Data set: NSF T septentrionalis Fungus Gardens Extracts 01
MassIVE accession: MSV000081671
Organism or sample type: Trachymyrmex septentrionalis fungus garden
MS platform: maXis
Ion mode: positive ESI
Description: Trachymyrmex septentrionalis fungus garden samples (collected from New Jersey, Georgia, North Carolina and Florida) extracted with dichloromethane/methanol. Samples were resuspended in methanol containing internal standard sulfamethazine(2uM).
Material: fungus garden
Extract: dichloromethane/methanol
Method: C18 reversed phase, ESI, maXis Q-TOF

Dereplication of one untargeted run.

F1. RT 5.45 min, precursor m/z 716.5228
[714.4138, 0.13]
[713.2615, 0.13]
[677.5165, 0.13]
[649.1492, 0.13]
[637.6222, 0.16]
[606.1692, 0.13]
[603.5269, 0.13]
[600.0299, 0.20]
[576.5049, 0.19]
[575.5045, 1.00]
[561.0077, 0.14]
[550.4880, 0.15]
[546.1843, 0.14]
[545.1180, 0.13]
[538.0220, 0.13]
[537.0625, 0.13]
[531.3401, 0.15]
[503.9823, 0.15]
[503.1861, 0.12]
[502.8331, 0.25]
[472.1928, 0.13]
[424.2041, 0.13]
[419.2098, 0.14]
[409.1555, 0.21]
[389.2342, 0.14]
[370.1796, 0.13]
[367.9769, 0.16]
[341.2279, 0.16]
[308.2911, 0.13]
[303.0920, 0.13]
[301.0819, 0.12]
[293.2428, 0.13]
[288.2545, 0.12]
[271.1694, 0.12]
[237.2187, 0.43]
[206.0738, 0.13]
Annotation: Level 3: PE 34:2 | C39H74NO8P | [M+H]+.
Peak assignments: 271.1694: C18H23O2+ | 301.0819: C13H18O6P+ | 575.5045: C37H67O4+

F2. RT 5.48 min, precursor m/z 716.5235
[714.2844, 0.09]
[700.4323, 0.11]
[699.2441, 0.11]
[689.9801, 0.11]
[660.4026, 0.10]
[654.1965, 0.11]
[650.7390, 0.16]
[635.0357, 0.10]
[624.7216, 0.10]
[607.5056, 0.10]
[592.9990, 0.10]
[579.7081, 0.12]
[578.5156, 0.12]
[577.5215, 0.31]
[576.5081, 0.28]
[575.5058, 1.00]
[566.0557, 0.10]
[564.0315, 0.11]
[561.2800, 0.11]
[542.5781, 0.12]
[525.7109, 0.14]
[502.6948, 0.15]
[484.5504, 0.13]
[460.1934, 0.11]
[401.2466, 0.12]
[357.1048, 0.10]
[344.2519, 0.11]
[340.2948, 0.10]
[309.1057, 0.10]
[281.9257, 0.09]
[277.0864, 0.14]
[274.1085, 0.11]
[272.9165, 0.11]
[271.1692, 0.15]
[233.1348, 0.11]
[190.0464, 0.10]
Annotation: phosphatidylethanolamine; PE 34:2; C39H74NO8P; [M+H]+.
Peak assignments: 190.0464: C3H13NO6P+ | 271.1692: C18H23O2+ | 401.2466: C21H38O5P+ | 578.5156: C36H68NO4+ | 607.5056: C34H72O6P+

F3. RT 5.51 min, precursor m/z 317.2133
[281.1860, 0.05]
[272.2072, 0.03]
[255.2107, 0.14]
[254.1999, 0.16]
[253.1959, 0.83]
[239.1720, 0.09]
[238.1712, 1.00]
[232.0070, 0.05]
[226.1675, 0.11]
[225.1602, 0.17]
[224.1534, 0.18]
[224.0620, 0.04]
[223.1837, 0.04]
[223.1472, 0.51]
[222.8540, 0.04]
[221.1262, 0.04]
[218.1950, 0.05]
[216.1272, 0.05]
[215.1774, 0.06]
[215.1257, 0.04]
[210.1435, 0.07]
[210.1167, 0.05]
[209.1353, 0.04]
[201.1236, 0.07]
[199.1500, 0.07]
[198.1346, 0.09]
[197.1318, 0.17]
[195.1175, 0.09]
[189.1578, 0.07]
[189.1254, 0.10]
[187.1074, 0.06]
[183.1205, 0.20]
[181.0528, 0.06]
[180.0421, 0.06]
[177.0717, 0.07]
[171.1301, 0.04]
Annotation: No confident match or formula.

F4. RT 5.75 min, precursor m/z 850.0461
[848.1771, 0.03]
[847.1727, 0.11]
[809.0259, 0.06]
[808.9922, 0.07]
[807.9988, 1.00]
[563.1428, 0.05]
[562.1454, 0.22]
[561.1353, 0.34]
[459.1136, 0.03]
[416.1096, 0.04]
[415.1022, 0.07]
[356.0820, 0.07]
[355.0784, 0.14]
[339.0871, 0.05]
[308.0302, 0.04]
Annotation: Not annotated.

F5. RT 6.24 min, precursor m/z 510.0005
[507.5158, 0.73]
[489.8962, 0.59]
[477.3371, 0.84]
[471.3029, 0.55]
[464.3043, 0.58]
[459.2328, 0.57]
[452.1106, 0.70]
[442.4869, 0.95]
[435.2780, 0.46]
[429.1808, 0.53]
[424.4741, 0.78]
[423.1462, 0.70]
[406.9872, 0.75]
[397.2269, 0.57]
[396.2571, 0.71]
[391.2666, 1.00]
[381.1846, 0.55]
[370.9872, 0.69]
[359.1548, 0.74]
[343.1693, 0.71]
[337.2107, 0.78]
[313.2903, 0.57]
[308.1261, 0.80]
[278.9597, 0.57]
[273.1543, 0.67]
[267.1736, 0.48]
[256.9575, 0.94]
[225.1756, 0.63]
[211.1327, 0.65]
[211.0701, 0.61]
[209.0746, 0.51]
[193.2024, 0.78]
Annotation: No annotation.
